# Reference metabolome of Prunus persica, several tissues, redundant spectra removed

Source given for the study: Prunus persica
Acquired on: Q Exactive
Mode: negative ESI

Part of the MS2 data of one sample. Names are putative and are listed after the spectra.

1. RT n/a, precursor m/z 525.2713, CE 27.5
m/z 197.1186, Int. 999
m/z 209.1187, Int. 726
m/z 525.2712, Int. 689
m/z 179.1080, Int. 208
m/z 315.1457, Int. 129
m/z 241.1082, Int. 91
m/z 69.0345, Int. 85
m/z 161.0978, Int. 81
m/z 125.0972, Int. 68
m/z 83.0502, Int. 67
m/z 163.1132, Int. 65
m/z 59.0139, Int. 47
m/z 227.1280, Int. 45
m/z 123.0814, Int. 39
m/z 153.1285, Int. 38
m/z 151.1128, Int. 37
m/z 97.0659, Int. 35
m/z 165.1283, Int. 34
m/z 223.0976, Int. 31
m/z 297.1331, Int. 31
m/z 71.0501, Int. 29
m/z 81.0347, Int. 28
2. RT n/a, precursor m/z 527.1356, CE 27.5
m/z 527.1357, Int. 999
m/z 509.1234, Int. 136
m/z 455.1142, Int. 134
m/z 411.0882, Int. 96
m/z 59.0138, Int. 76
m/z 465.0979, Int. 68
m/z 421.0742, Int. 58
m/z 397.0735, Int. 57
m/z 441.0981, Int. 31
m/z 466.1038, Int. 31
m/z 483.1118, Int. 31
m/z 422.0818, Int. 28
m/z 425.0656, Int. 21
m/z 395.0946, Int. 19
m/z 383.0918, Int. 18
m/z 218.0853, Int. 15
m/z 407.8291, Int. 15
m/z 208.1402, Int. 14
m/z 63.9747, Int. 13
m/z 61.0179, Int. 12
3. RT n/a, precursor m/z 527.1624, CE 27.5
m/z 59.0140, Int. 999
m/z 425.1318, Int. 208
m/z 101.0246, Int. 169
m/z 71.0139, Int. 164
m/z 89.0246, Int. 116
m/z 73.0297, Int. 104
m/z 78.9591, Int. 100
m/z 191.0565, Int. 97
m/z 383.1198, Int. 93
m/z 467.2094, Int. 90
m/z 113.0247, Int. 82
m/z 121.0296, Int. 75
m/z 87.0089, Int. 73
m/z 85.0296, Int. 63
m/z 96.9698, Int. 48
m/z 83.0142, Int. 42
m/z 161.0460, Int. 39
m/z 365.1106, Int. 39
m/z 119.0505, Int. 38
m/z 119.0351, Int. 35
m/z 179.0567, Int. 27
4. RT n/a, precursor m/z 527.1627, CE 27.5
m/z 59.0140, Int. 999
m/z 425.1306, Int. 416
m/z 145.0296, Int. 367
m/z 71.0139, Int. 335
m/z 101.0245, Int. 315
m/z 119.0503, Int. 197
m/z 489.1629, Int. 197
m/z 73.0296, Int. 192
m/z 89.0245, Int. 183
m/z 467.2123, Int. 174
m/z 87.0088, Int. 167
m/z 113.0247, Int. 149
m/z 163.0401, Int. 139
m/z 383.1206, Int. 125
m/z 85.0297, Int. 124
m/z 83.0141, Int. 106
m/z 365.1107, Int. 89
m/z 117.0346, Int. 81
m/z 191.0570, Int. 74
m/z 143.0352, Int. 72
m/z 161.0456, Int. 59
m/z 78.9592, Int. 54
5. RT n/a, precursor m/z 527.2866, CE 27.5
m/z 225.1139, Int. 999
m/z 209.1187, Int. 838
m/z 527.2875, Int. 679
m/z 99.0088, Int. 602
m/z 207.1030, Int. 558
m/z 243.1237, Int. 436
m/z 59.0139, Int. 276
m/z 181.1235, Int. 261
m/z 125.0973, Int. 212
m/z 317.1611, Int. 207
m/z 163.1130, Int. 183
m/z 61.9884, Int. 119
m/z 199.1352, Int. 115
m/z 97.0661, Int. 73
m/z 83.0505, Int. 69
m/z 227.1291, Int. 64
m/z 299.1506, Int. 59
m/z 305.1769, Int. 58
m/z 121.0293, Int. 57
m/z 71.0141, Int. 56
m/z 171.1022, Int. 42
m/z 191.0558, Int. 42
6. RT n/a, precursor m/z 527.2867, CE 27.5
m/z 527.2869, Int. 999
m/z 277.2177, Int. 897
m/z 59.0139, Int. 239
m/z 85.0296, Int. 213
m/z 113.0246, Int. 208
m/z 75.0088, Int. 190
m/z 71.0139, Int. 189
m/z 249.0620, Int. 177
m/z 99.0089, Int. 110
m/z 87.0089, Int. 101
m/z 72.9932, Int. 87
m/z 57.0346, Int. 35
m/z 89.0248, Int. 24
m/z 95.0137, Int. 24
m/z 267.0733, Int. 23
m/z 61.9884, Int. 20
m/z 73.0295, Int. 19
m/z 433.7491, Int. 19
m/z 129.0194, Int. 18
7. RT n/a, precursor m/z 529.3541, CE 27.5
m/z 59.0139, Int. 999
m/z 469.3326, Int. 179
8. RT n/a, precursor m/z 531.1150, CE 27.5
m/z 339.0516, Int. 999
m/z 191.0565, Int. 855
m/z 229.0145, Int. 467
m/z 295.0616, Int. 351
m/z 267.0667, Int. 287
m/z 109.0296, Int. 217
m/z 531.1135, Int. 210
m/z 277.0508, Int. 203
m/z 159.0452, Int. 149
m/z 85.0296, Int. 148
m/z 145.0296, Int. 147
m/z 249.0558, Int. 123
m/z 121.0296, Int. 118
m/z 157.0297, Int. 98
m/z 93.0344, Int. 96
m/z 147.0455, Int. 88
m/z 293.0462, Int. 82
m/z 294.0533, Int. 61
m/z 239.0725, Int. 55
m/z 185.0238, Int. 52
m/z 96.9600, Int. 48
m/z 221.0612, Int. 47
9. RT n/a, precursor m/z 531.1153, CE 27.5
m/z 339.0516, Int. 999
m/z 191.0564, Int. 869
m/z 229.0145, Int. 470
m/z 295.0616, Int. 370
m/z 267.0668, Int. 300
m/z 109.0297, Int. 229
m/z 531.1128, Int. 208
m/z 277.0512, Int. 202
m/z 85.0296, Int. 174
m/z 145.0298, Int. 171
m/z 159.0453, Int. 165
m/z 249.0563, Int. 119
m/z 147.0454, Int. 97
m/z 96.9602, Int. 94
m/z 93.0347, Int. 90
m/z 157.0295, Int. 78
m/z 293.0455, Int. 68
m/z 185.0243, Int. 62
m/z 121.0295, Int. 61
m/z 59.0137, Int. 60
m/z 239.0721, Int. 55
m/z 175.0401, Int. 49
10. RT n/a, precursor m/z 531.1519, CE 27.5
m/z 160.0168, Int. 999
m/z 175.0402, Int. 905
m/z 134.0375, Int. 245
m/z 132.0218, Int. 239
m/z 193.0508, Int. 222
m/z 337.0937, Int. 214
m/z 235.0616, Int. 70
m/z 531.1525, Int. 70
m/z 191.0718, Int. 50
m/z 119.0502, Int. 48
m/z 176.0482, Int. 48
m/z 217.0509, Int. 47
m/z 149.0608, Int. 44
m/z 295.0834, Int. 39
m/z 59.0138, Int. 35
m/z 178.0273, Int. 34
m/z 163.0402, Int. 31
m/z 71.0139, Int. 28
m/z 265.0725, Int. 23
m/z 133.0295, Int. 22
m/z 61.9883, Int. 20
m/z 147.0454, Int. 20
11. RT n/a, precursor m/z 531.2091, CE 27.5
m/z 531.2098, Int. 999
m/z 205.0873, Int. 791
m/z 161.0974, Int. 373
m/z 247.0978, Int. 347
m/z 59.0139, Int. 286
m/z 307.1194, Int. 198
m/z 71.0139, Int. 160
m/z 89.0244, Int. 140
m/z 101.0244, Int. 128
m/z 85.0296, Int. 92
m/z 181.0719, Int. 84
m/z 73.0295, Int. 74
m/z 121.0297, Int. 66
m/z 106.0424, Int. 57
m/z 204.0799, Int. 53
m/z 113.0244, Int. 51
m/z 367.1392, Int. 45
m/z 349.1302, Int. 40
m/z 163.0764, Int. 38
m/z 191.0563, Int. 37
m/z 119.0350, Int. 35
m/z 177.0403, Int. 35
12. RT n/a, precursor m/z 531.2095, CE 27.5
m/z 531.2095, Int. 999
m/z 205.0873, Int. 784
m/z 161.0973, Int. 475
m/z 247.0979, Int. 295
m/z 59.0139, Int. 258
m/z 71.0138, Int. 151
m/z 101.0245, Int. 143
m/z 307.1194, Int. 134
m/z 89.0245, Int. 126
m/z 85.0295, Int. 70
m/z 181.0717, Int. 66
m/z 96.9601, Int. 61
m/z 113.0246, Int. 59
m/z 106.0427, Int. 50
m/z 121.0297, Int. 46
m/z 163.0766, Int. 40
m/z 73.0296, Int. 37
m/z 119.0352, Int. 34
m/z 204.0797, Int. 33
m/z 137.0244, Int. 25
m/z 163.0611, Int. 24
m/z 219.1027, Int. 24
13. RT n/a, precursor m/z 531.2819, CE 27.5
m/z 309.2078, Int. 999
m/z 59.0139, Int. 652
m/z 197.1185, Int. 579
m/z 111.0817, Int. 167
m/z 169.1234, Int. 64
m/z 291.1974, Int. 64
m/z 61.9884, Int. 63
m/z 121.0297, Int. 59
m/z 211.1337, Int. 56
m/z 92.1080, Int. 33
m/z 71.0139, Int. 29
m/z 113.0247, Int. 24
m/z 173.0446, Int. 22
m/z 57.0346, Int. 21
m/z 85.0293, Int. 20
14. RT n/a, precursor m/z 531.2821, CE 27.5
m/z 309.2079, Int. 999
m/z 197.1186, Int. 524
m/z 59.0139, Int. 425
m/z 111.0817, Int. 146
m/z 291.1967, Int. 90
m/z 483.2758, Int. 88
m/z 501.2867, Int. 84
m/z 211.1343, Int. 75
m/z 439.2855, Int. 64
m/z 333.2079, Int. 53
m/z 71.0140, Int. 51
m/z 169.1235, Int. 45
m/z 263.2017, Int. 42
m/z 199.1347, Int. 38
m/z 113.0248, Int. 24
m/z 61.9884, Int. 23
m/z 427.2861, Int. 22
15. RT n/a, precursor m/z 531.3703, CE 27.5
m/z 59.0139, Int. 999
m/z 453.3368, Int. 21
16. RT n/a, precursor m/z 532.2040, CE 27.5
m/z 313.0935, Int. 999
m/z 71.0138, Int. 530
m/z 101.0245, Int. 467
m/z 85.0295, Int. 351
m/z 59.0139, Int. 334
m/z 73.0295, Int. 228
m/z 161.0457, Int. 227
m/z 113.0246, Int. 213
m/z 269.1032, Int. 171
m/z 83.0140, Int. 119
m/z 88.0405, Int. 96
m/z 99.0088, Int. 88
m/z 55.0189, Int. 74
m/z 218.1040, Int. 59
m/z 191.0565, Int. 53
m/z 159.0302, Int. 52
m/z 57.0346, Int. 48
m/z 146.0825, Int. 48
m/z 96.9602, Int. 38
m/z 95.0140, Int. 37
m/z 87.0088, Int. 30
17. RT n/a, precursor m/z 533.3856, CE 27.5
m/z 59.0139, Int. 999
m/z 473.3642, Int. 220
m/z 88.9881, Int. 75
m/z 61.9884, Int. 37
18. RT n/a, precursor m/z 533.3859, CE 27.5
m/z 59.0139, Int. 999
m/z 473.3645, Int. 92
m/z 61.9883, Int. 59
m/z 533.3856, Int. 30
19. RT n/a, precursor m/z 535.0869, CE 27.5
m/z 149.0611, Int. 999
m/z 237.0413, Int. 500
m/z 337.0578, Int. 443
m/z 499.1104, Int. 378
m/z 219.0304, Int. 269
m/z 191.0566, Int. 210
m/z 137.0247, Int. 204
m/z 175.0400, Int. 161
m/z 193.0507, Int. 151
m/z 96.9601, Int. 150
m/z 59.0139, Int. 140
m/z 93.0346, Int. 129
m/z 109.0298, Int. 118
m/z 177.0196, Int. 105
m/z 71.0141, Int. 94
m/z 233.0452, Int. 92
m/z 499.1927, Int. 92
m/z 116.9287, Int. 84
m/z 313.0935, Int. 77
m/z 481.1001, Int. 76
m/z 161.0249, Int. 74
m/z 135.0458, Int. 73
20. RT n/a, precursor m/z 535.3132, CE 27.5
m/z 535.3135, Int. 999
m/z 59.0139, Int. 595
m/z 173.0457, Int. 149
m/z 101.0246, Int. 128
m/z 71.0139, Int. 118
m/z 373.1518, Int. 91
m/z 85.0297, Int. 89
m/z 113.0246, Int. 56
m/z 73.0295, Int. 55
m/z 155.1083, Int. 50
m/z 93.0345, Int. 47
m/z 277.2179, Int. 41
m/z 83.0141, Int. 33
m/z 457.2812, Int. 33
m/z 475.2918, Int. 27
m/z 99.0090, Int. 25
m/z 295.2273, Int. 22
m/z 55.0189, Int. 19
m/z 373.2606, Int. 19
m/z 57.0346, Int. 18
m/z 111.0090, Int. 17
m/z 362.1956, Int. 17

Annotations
1 (525.2713): Ion C27H41O10-, likely [M-H]- of C27H42O10; structure open.
Peaks: 525.2712 = C27H41O10- (precursor) | 315.1457 = C15H23O7- | 241.1082 = C12H17O5- | 209.1187 = C12H17O3- | 197.1186 = C11H17O3- | 179.1080 = C11H15O2- | 163.1132 = C11H15O- | 161.0978 = C11H13O- | 125.0972 = C8H13O- | 83.0502 = C5H7O- | 69.0345 = C4H5O- | 59.0139 = C2H3O2-
2 (527.1356): C24H16FN10O4- fits the precursor and fragments; [M-H]- of C24H17FN10O4. Structure not assigned.
Peaks: 527.1357 = C24H16FN10O4- (precursor) | 509.1234 = C24H14FN10O3- | 218.0853 = C10H9FN5- | 59.0138 = C2H3O2-
3 (527.1624): Ion C20H31O16-, likely [M-H]- of C20H32O16; structure open. Confidence 0.87.
Peaks: 425.1318 = C16H25O13- | 383.1198 = C14H23O12- | 191.0565 = C7H11O6- | 121.0296 = C7H5O2- | 113.0247 = C5H5O3- | 101.0246 = C4H5O3- | 89.0246 = C3H5O3- | 87.0089 = C3H3O3- | 85.0296 = C4H5O2- | 83.0142 = C4H3O2- | 73.0297 = C3H5O2- | 71.0139 = C3H3O2- | 59.0140 = C2H3O2-
4 (527.1627): The ion is C20H31O16-.
Peaks: 425.1306 = C16H25O13- | 383.1206 = C14H23O12- | 365.1107 = C14H21O11- | 191.0570 = C7H11O6- | 163.0401 = C9H7O3- | 161.0456 = C6H9O5- | 145.0296 = C9H5O2- | 143.0352 = C6H7O4- | 119.0503 = C8H7O- | 117.0346 = C8H5O- | 113.0247 = C5H5O3- | 101.0245 = C4H5O3- | 89.0245 = C3H5O3- | 87.0088 = C3H3O3- | 85.0297 = C4H5O2- | 83.0141 = C4H3O2- | 73.0296 = C3H5O2- | 71.0139 = C3H3O2- | 59.0140 = C2H3O2-
5 (527.2866): The ion is C27H43O10-.
Peaks: 527.2875 = C27H43O10- (precursor) | 317.1611 = C15H25O7- | 305.1769 = C18H25O4- | 299.1506 = C15H23O6- | 243.1237 = C12H19O5- | 227.1291 = C12H19O4- | 225.1139 = C12H17O4- | 209.1187 = C12H17O3- | 207.1030 = C12H15O3- | 199.1352 = C11H19O3- | 191.0558 = C7H11O6- | 181.1235 = C11H17O2- | 171.1022 = C9H15O3- | 163.1130 = C11H15O- | 125.0973 = C8H13O- | 121.0293 = C7H5O2- | 99.0088 = C4H3O3- | 97.0661 = C6H9O- | 83.0505 = C5H7O- | 71.0141 = C3H3O2- | 59.0139 = C2H3O2-
6 (527.2867): Ion C27H43O10-, likely [M-H]- of C27H44O10; structure open. Confidence 0.99.
Ranked candidates for C27H44O10 [M-H]-: CCC=CCC=CCC=CCCCCCCCC(=O)OCC(O)COC1OC(C(=O)O)C(O)C(O)C1O (in silico): 15% | CCC=CCC=CCC=CCCCCCCCC(=O)OCC(CO)OC1OC(C(=O)O)C(O)C(O)C1O (in silico): 3% | not listed: 82%
Peaks: 527.2869 = C27H43O10- (precursor) | 277.2177 = C18H29O2- | 249.0620 = C9H13O8- | 113.0246 = C5H5O3- | 99.0089 = C4H3O3- | 87.0089 = C3H3O3- | 85.0296 = C4H5O2- | 75.0088 = C2H3O3- | 72.9932 = C2HO3- | 71.0139 = C3H3O2- | 59.0139 = C2H3O2-
7 (529.3541): The ion is C32H49O6-.
Peaks: 469.3326 = C30H45O4- | 59.0139 = C2H3O2-
8 (531.1150): Ion C25H23O13-, likely [M-H]- of C25H24O13; structure open. Confidence 0.98.
Ranked candidates for C25H24O13 [M-H]-: O=C(O)CC1OCC(O)C(O)C1OC(=O)C1=Cc2cc(O)c(O)cc2C(c2ccc(O)c(O)c2)C1C(=O)O: 25% | O=C(O)C1=Cc2cc(O)c(O)cc2C(c2ccc(O)c(O)c2)C1C(=O)OC1CC(O)(C(=O)O)CC(O)C1O (in silico): 4% | not listed: 71%
Peaks: 531.1135 = C25H23O13- (precursor) | 339.0516 = C18H11O7- | 295.0616 = C17H11O5- | 293.0462 = C17H9O5- | 277.0508 = C17H9O4- | 267.0667 = C16H11O4- | 249.0558 = C16H9O3- | 239.0725 = C15H11O3- | 221.0612 = C15H9O2- | 191.0565 = C7H11O6- | 159.0452 = C10H7O2- | 147.0455 = C9H7O2- | 145.0296 = C9H5O2- | 121.0296 = C7H5O2- | 109.0296 = C6H5O2- | 93.0344 = C6H5O- | 85.0296 = C4H5O2-
9 (531.1153): Ion C25H23O13-, likely [M-H]- of C25H24O13; structure open. Confidence 0.98.
Ranked candidates for C25H24O13 [M-H]-: O=C(O)CC1OCC(O)C(O)C1OC(=O)C1=Cc2cc(O)c(O)cc2C(c2ccc(O)c(O)c2)C1C(=O)O: 25% | O=C(O)C1=Cc2cc(O)c(O)cc2C(c2ccc(O)c(O)c2)C1C(=O)OC1CC(O)(C(=O)O)CC(O)C1O (in silico): 4% | not listed: 71%
Peaks: 531.1128 = C25H23O13- (precursor) | 339.0516 = C18H11O7- | 295.0616 = C17H11O5- | 293.0455 = C17H9O5- | 277.0512 = C17H9O4- | 267.0668 = C16H11O4- | 249.0563 = C16H9O3- | 239.0721 = C15H11O3- | 191.0564 = C7H11O6- | 175.0401 = C10H7O3- | 159.0453 = C10H7O2- | 147.0454 = C9H7O2- | 145.0298 = C9H5O2- | 121.0295 = C7H5O2- | 109.0297 = C6H5O2- | 93.0347 = C6H5O- | 85.0296 = C4H5O2- | 59.0137 = C2H3O2-
10 (531.1519): The ion is C26H27O12-. Likely class: Cinnamic acids and derivatives. Confidence 1.00.
Peaks: 531.1525 = C26H27O12- (precursor) | 337.0937 = C16H17O8- | 235.0616 = C12H11O5- | 217.0509 = C12H9O4- | 193.0508 = C10H9O4- | 191.0718 = C11H11O3- | 175.0402 = C10H7O3- | 149.0608 = C9H9O2- | 134.0375 = C8H6O2-• | 119.0502 = C8H7O-
11 (531.2091): Ion C24H35O13-, likely [M-H]- of C24H36O13; structure open. Likely class: Fatty Acyls. Confidence 1.00.
Ranked candidates for C24H36O13 [M-H]-: CC(C)=CCc1cc(C(=O)OCC2OC(OCC(O)C(O)C(O)C(O)CO)C(O)C(O)C2O)ccc1O (in silico): 11% | not listed: 89%
Peaks: 531.2098 = C24H35O13- (precursor) | 367.1392 = C18H23O8- | 349.1302 = C18H21O7- | 307.1194 = C16H19O6- | 247.0978 = C14H15O4- | 205.0873 = C12H13O3- | 191.0563 = C7H11O6- | 181.0719 = C6H13O6- | 177.0403 = C6H9O6- | 163.0764 = C10H11O2- | 161.0974 = C11H13O- | 121.0297 = C7H5O2- | 119.0350 = C4H7O4- | 113.0244 = C5H5O3- | 101.0244 = C4H5O3- | 89.0244 = C3H5O3- | 85.0296 = C4H5O2- | 73.0295 = C3H5O2- | 71.0139 = C3H3O2- | 59.0139 = C2H3O2-
12 (531.2095): Ion C24H35O13-, likely [M-H]- of C24H36O13; structure open. Likely class: Fatty Acyls.
Ranked candidates for C24H36O13 [M-H]-: CC(C)=CCc1cc(C(=O)OCC2OC(OCC(O)C(O)C(O)C(O)CO)C(O)C(O)C2O)ccc1O (in silico): 11% | not listed: 89%
Peaks: 531.2095 = C24H35O13- (precursor) | 307.1194 = C16H19O6- | 247.0979 = C14H15O4- | 205.0873 = C12H13O3- | 181.0717 = C6H13O6- | 163.0766 = C10H11O2- | 161.0973 = C11H13O- | 121.0297 = C7H5O2- | 119.0352 = C4H7O4- | 113.0246 = C5H5O3- | 101.0245 = C4H5O3- | 89.0245 = C3H5O3- | 85.0295 = C4H5O2- | 73.0296 = C3H5O2- | 71.0138 = C3H3O2- | 59.0139 = C2H3O2-
13 (531.2819): The ion is C26H43O11-.
Peaks: 309.2078 = C18H29O4- | 291.1974 = C18H27O3- | 211.1337 = C12H19O3- | 197.1185 = C11H17O3- | 169.1234 = C10H17O2- | 121.0297 = C7H5O2- | 111.0817 = C7H11O- | 59.0139 = C2H3O2-
14 (531.2821): The ion is C26H43O11-.
Peaks: 333.2079 = C20H29O4- | 309.2079 = C18H29O4- | 291.1967 = C18H27O3- | 263.2017 = C17H27O2- | 211.1343 = C12H19O3- | 197.1186 = C11H17O3- | 169.1235 = C10H17O2- | 111.0817 = C7H11O- | 71.0140 = C3H3O2- | 59.0139 = C2H3O2-
15 (531.3703): The ion is C32H51O6-. Confidence 0.98.
Peaks: 59.0139 = C2H3O2-
16 (532.2040): Ion formula probably C23H34NO13-. Confidence 0.76.
Peaks: 313.0935 = C14H17O8- | 269.1032 = C13H17O6- | 218.1040 = C9H16NO5- | 191.0565 = C7H11O6- | 161.0457 = C6H9O5- | 159.0302 = C6H7O5- | 146.0825 = C6H12NO3- | 113.0246 = C5H5O3- | 101.0245 = C4H5O3- | 99.0088 = C4H3O3- | 88.0405 = C3H6NO2- | 85.0295 = C4H5O2- | 83.0140 = C4H3O2- | 73.0295 = C3H5O2- | 71.0138 = C3H3O2- | 59.0139 = C2H3O2- | 57.0346 = C3H5O- | 55.0189 = C3H3O-
17 (533.3856): The ion is C32H53O6-.
Peaks: 473.3642 = C30H49O4- | 88.9881 = C2HO4- | 59.0139 = C2H3O2-
18 (533.3859): The ion is C32H53O6-. Confidence 0.99.
Peaks: 533.3856 = C32H53O6- (precursor) | 473.3645 = C30H49O4- | 59.0139 = C2H3O2-
19 (535.0869): Ion C21H24ClO14-, likely [M+Cl]- of C21H24O14; structure open.
Peaks: 499.1104 = C21H23O14- | 481.1001 = C21H21O13- | 337.0578 = C15H13O9- | 313.0935 = C14H17O8- | 237.0413 = C11H9O6- | 233.0452 = C12H9O5- | 219.0304 = C11H7O5- | 193.0507 = C10H9O4- | 191.0566 = C7H11O6- | 177.0196 = C9H5O4- | 175.0400 = C10H7O3- | 161.0249 = C9H5O3- | 149.0611 = C9H9O2- | 137.0247 = C7H5O3- | 135.0458 = C8H7O2- | 109.0298 = C6H5O2- | 93.0346 = C6H5O- | 71.0141 = C3H3O2- | 59.0139 = C2H3O2-
20 (535.3132): Ion C26H47O11-, likely [M-H]- of C26H48O11; structure open. Confidence 0.93.
Peaks: 535.3135 = C26H47O11- (precursor) | 475.2918 = C24H43O9- | 457.2812 = C24H41O8- | 277.2179 = C18H29O2- | 173.0457 = C7H9O5- | 155.1083 = C9H15O2- | 113.0246 = C5H5O3- | 101.0246 = C4H5O3- | 99.0090 = C4H3O3- | 93.0345 = C6H5O- | 85.0297 = C4H5O2- | 83.0141 = C4H3O2- | 73.0295 = C3H5O2- | 71.0139 = C3H3O2- | 59.0139 = C2H3O2-
